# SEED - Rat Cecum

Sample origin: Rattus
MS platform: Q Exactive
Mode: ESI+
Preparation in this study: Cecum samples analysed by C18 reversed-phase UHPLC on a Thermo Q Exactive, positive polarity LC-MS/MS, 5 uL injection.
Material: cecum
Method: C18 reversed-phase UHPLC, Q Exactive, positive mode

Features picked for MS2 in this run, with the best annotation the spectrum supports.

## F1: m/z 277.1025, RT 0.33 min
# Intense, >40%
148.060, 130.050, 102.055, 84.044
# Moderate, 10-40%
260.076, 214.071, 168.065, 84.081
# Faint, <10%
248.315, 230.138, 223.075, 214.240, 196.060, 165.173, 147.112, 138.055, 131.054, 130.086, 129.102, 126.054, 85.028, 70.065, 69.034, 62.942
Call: [M+H]+, C10H16N2O7, NC(CCC(=O)NC(CCC(=O)O)C(=O)O)C(=O)O, .gamma.-Glutamyl-L-glutamic Acid [level 2]. (Organic acids and derivatives > Carboxylic acids and derivatives).
Fragment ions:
260.076 = C10H14NO7+ (loss of NH3)
214.071 = C9H12NO5+ (loss of CH5NO2)
196.060 = C9H10NO4+ (loss of CH7NO3)
168.065 = C8H10NO3+
148.060 = C5H10NO4+
130.086 = C6H12NO2+
130.050 = C5H8NO3+
102.055 = C4H8NO2+
85.028 = C4H5O2+
84.081 = C5H10N+
84.044 = C4H6NO+
70.065 = C4H8N+

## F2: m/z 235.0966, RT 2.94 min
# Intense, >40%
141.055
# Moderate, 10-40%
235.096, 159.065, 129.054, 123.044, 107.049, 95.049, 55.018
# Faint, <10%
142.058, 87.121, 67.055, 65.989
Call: Likely formula C13H14O4 ([M+H]+, ion C13H15O4+). (p = 0.98).
Fragment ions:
235.096 = C13H15O4+ (precursor)
159.065 = C7H11O4+ (loss of C6H4)
141.055 = C7H9O3+ (loss of C6H6O)
129.054 = C6H9O3+
123.044 = C7H7O2+
107.049 = C7H7O+
95.049 = C6H7O+
67.055 = C5H7+
55.018 = C3H3O+

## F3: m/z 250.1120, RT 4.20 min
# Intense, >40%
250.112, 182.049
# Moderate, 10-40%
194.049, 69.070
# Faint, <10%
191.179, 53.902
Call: Likely formula C11H15N5S ([M+H]+, ion C11H16N5S+). (p = 0.97).
Chance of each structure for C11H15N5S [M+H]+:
N-(3-methylbut-2-enyl)-2-methylsulfanyl-7H-purin-6-amine, CSc1nc(NCC=C(C)C)c2[nH]cnc2n1: 22%
not listed: 78%
Fragment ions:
250.112 = C11H16N5S+ (precursor)
194.049 = C7H8N5S+ (loss of C4H8)
182.049 = C6H8N5S+ (loss of C5H8)
69.070 = C5H9+

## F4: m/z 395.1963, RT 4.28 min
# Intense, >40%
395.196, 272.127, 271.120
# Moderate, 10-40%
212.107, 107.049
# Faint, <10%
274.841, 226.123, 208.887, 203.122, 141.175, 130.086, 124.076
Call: Best ion formula, uncertain: C23H27N2O4+. (p = 0.59).
Fragment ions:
395.196 = C23H27N2O4+ (precursor)
272.127 = C16H18NO3+
271.120 = C16H17NO3+•
226.123 = C15H16NO+
212.107 = C14H14NO+
130.086 = C6H12NO2+
124.076 = C7H10NO+
107.049 = C7H7O+

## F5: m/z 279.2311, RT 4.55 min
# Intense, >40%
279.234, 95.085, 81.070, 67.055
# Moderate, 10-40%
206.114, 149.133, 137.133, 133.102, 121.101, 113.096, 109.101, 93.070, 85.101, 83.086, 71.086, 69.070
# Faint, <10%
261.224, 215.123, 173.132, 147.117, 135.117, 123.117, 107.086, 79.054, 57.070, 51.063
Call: [M+H-H2O]+ of FA 18:2;O, C18H32O3; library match, given at the level the spectrum supports. Only the carbons, unsaturation and extra oxygens of the chain are known. Compound class: fatty acid.
Fragment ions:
279.234 = C18H31O2+ (precursor)
149.133 = C11H17+
147.117 = C11H15+
137.133 = C10H17+
135.117 = C10H15+
133.102 = C10H13+
123.117 = C9H15+
121.101 = C9H13+
113.096 = C7H13O+
109.101 = C8H13+
107.086 = C8H11+
95.085 = C7H11+
93.070 = C7H9+
85.101 = C6H13+
83.086 = C6H11+
81.070 = C6H9+
79.054 = C6H7+
71.086 = C5H11+
69.070 = C5H9+
67.055 = C5H7+
57.070 = C4H9+

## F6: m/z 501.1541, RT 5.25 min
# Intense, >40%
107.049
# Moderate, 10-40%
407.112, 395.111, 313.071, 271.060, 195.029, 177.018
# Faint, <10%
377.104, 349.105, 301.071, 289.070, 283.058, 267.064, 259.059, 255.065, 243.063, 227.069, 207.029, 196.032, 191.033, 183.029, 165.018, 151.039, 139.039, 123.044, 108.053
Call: Likely formula C29H24O8 ([M+H]+, ion C29H25O8+). Likely class: Diarylheptanoids. (p = 0.97).
Chance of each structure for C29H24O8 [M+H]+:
gericudranin D, O=C1c2c(O)c(Cc3ccc(O)cc3)c(O)c(Cc3ccc(O)cc3)c2OC(c2ccc(O)cc2)C1O: 14%
not listed: 86%
Fragment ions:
407.112 = C23H19O7+ (loss of C6H6O)
395.111 = C22H19O7+
313.071 = C17H13O6+
301.071 = C16H13O6+
289.070 = C15H13O6+
271.060 = C15H11O5+
255.065 = C15H11O4+
195.029 = C9H7O5+
183.029 = C8H7O5+
177.018 = C9H5O4+
165.018 = C8H5O4+
151.039 = C8H7O3+
107.049 = C7H7O+

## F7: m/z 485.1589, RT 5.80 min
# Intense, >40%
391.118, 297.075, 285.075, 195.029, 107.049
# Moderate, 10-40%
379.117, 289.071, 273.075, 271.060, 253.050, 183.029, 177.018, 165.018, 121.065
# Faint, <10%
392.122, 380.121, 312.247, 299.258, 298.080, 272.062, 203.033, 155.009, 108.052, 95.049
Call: Likely formula C29H24O7 ([M+H]+, ion C29H25O7+). Likely class: Diarylheptanoids. (p = 1.00).
Fragment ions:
391.118 = C23H19O6+ (loss of C6H6O)
379.117 = C22H19O6+
297.075 = C17H13O5+
289.071 = C15H13O6+
285.075 = C16H13O5+
273.075 = C15H13O5+
271.060 = C15H11O5+
253.050 = C15H9O4+
195.029 = C9H7O5+
183.029 = C8H7O5+
177.018 = C9H5O4+
165.018 = C8H5O4+
121.065 = C8H9O+
107.049 = C7H7O+
